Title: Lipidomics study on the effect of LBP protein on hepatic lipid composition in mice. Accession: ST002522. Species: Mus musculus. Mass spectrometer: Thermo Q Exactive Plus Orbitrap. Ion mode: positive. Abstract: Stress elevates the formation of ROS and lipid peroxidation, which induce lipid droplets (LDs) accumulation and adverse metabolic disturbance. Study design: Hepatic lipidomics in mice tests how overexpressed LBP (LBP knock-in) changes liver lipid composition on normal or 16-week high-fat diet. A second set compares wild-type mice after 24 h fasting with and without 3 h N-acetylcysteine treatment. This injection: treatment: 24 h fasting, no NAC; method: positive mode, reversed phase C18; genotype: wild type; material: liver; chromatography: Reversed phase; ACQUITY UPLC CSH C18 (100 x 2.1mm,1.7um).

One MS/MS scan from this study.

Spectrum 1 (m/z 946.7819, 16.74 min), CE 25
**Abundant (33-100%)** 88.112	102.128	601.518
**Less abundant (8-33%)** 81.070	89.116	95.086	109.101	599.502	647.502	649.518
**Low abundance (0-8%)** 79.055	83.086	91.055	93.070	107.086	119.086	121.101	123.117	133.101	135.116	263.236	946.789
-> Ion formula C59H105NNaO6+; adduct and structure open. This ion alone may not settle the call.
Peak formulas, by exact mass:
m/z 79.055 C6H7+
m/z 81.070 C6H9+
m/z 83.086 C6H11+
m/z 88.112 C5H14N+
m/z 91.055 C7H7+
m/z 93.070 C7H9+
m/z 95.086 C7H11+
m/z 102.128 C6H16N+
m/z 107.086 C8H11+
m/z 109.101 C8H13+
m/z 119.086 C9H11+
m/z 121.101 C9H13+
m/z 123.117 C9H15+
m/z 133.101 C10H13+
m/z 135.116 C10H15+
m/z 263.236 C18H31O+
m/z 647.502 C41H68NaO4+
m/z 946.789 C59H105NNaO6+ (precursor)
